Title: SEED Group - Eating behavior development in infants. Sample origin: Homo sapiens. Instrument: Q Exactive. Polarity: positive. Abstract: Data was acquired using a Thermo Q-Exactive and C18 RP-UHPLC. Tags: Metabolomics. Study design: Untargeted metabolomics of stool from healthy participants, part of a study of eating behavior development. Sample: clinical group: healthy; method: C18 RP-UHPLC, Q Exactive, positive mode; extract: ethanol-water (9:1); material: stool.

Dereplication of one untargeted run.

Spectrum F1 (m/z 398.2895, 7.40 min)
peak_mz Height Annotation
73.029 100 C3H5O2+
71.086 70 C5H11+
85.101 46 C6H13+
227.128 34 C12H19O4+
121.065 30 C8H9O+
57.070 28 C4H9+
165.091 26 C10H13O2+
85.028 25 C4H5O2+
255.122 16 C13H19O5+
89.060 16
133.086 9
95.085 5 C7H11+
175.111 5 C12H15O+
93.070 5 C7H9+
135.080 4 C9H11O+
291.231 3
81.070 3
67.054 3
147.080 3
339.253 3
247.205 2
127.148 2
-> Ion C22H40NO5+, likely [M+NH4]+ of C22H36O5; structure open.

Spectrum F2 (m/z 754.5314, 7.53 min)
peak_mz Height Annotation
227.200 100 C14H27O2+
185.117 41 C10H17O3+
89.060 29 C4H9O2+
229.143 22 C12H21O4+
133.086 18
87.044 14 C4H7O2+
95.085 12 C7H11+
71.086 8 C5H11+
81.070 7 C6H9+
57.070 7 C4H9+
228.204 6
177.112 6 C8H17O4+
67.054 6 C5H7+
93.070 5 C7H9+
73.029 5 C3H5O2+
131.085 5 C10H11+
79.054 4 C6H7+
91.054 4 C7H7+
121.101 4 C9H13+
119.085 4
105.070 4
447.347 4
-> Ion C38H76NO13+, likely [M+NH4]+ of C38H72O13; structure open.
Candidates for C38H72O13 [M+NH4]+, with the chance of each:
  CCCCCCCCCCCC(=O)OCCOCCOCCOCCOCCOCCOCCOCCOC(=O)CCCCCCCCC(=O)O (in silico) (0.18)
  none of these (0.82)

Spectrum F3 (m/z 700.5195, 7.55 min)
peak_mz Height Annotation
269.247 100 C17H33O2+
89.060 24 C4H9O2+
133.086 13
270.251 6
87.044 4 C4H7O2+
283.263 4
57.070 3
177.112 3
71.086 3
95.085 3
81.070 3
59.050 2
85.101 2
67.054 2
311.294 2
69.070 2
73.029 2
284.266 1
73.065 1
107.085 1
121.101 1
93.070 1
-> Ion C35H74NO12+, likely [M+NH4]+ of C35H70O12; structure open. Likely class: Fatty Acyls.
Candidates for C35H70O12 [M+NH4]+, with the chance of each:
  CCCCCCCCCCCCCCC(=O)OCCOCCOCCOCCOCCOCCOCCOCCOCCOCCO (in silico) (0.16)
  CC(C)CCCCCCCCCCCC(=O)OCCOCCOCCOCCOCCOCCOCCOCCOCCOCCO (in silico) (0.03)
  none of these (0.81)

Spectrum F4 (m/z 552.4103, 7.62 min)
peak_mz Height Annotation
171.138 100 C10H19O2+
199.169 16 C12H23O2+
143.107 16 C8H15O2+
57.070 4 C4H9+
172.141 4
269.247 2
89.060 2
71.086 1
133.086 1
-> Ion C28H58NO9+, likely [M+NH4]+ of C28H54O9; structure open.
Candidates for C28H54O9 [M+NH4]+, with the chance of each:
  CCCCCCCC(=O)OCCOCCOCCOCCOCCOCCOC(=O)CCCCCCC (0.42)
  CCCCCCCCCC(=O)OCCOCCOCCOCCOCCOCCOC(=O)CCCCC (0.30)
  CCCCCCCC(=O)OCCOCCOCCOCCOCCOCCOC(=O)C(CC)CCCC (0.05)
  none of these (0.23)

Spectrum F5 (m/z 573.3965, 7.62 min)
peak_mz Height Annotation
573.397 100 C29H58NaO9+ precursor
89.060 10 C4H9O2+
171.138 7 C10H19O2+
199.169 7 C12H23O2+
283.262 6 C18H35O2+
133.086 5
87.044 5 C4H7O2+
71.086 5 C5H11+
59.050 4 C3H7O+
57.070 4 C4H9+
95.085 3 C7H11+
85.101 3 C6H13+
81.070 3 C6H9+
73.028 2 C3H5O2+
67.055 2 C5H7+
227.201 2 C14H27O2+
109.101 2 C8H13+
131.070 2 C6H11O3+
69.070 2 C5H9+
93.070 2 C7H9+
177.111 1 C8H17O4+
107.085 1 C8H11+
-> Ion C29H58NaO9+, likely [M+Na]+ of C29H58O9; structure open. This ion alone may not settle the call.

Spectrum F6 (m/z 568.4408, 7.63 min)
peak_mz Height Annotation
269.247 100 C17H33O2+
89.060 18 C4H9O2+
283.262 14 C18H35O2+
133.086 9
270.250 6
284.266 5
227.200 4 C14H27O2+
57.070 4
59.050 4
87.044 3
71.086 3
95.085 3
177.112 2
129.091 2
83.086 2
311.292 2
73.029 2
81.070 2
85.101 2
69.070 2
73.065 2
287.145 1
-> Ion C29H62NO9+, likely [M+NH4]+ of C29H58O9; structure open.
Candidates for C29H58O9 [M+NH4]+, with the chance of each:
  CCCCCCCCCCCCCCC(=O)OCCOCCOCCOCCOCCOCCOCCO (in silico) (0.16)
  none of these (0.84)

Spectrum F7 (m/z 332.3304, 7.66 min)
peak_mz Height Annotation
332.331 100 C23H42N+ precursor
91.054 53 C7H7+
240.268 28 C16H34N+ (loss of C7H8)
58.066 18 C3H8N+
241.272 2
227.201 1
92.057 1
119.085 1
-> [M]+ of C23H42N: Benzyl-dimethyl-tetradecylammonium, CCCCCCCCCCCCCC[N+](C)(C)Cc1ccccc1, or an isomer much like it. Likely class: Benzene and substituted derivatives.
Candidates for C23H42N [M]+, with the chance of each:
  Benzyl-dimethyl-tetradecylammonium, CCCCCCCCCCCCCC[N+](C)(C)Cc1ccccc1 (0.97)
  none of these (0.03)

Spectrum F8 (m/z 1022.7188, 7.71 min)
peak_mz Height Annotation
283.262 100 C18H35O2+
89.060 31 C4H9O2+
133.086 17
87.044 7 C4H7O2+
284.266 5
177.112 4
57.070 2
117.091 2
95.085 2
81.070 2
73.065 2
447.345 2
71.086 2
131.070 1
83.086 1
327.289 1
73.028 1
85.101 1
171.138 1
69.070 1
109.101 1
-> Ion C50H104NO19+, likely [M+NH4]+ of C50H100O19; structure open.
Candidates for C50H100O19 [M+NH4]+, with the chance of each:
  CCCCCCCCCCCCCCCC(=O)OCCOCCOCCOCCOCCOCCOCCOCCOCCOCCOCCOCCOCCOCCOCCOCCOCCO (in silico) (0.18)
  none of these (0.82)
